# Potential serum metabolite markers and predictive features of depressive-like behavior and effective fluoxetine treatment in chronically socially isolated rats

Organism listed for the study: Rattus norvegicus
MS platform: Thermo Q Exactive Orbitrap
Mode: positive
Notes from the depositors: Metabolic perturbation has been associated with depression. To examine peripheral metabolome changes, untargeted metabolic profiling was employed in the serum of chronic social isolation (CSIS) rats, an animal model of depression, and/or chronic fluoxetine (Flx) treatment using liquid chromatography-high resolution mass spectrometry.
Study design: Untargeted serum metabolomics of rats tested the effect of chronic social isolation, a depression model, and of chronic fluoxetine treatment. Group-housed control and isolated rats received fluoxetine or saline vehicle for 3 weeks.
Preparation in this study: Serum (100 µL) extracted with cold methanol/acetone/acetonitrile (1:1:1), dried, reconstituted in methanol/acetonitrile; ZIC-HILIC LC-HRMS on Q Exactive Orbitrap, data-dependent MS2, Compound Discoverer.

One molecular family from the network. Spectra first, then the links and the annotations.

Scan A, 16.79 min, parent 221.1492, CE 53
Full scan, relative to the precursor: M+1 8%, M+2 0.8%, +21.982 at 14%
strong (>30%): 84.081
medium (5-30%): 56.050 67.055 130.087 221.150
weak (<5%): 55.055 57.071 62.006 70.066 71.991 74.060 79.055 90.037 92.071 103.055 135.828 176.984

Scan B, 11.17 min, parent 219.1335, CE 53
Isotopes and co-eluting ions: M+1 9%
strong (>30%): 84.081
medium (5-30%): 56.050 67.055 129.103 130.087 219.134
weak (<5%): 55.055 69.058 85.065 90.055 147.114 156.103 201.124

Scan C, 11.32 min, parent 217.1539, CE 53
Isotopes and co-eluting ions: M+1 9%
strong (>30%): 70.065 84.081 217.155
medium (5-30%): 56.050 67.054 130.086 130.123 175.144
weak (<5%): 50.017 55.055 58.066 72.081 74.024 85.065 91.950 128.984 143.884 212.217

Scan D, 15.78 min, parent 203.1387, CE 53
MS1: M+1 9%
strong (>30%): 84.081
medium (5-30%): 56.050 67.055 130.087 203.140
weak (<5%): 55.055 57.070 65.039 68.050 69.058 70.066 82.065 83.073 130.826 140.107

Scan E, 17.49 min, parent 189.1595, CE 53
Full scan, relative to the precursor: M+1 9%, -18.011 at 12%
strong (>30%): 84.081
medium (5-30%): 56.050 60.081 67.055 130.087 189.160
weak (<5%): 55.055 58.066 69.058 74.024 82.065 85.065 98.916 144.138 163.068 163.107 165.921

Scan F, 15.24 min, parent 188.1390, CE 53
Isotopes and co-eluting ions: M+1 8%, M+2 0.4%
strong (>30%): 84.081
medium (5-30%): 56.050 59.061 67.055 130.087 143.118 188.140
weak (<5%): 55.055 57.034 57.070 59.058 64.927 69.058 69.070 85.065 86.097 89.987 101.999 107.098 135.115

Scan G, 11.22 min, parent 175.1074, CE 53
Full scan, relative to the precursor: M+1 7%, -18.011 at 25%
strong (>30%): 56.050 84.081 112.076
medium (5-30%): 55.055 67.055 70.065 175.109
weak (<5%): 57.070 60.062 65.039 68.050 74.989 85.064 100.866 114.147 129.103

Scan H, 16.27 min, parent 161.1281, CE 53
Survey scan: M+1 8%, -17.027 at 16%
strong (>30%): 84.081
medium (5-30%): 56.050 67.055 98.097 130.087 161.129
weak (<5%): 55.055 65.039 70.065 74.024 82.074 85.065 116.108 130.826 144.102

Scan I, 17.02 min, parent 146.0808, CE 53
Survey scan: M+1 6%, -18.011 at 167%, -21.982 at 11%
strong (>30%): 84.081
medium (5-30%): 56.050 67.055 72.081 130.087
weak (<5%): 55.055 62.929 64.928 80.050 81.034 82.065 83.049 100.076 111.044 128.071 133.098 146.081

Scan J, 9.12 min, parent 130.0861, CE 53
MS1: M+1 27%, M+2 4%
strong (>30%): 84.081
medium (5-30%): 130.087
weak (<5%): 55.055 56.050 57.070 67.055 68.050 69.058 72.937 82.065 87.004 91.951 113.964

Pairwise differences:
D = H +C2H2O (42.011)
B = H +C2H2O2 (58.005)
E = H +C2H4 (28.031)
A = H +C2H4O2 (60.021)
F = H +CHN (27.011)
C = H +C3H4O (56.026)
G = H +O -H2 (13.979)
D = I +C3H7N (57.058)
D = J +C3H7NO (73.053)

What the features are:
H: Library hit: N-Methyllysine; C7H16N2O2; [M+H]+; CNCCCCC(N)C(=O)O. Compound class: Organic acids and derivatives / Carboxylic acids and derivatives.
D: Ion C9H19N2O3+, likely [M+H]+ of C9H18N2O3; structure open. Class: Carboxylic acids and derivatives. (p = 0.93)
B: Ion C9H19N2O4+, likely [M+H]+ of C9H18N2O4; structure open. Class: Carboxylic acids and derivatives. (p = 0.99)
E: Nepsilon,nepsilon,nepsilon-trimethyllysine, C9H20N2O2, [M+H]+, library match (level 2). SMILES C[N+](C)(C)CCCCC(N)C(=O)[O-]. (Organic acids and derivatives > Carboxylic acids and derivatives)
A: Composition C9H21N2O4+; not identified further. Class: Carboxylic acids and derivatives.
F: [M+H]+ of NIL (C8H17N3O2); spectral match. C(C)(N)=NCCCCC(N)C(=O)O. Compound class: Organic acids and derivatives / Carboxylic acids and derivatives.
C: Ion C10H21N2O3+, likely [M+H]+ of C10H20N2O3; structure open. Class: Carboxylic acids and derivatives. (p = 0.86)
G: Level 3: related to the [M+H]+ ion of N-Methyllysine, CNCCCCC(N)C(=O)O, with +O -H2 (+13.9793 Da). Ion C7H15N2O3+, neutral C7H14N2O3. Most simply CH2 oxidized to a carbonyl, position undetermined. The formula is firmer than the structure.
I: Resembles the [M+H]+ spectrum of 1-acetylpiperidine-2-carboxylic acid (CC(=O)N1CCCCC1C(=O)O, m/z 172.0968); the precursor differs by -C2H2. That gives C6H11NO3 ([M+H]+). Most simply C2H2 fewer, position undetermined. The scaffold is a hypothesis.
J: [M+H]+, C6H11NO2, O=C(O)C1CCCCN1, Pipecolic acid [level 2]. (Organic acids and derivatives / Carboxylic acids and derivatives)
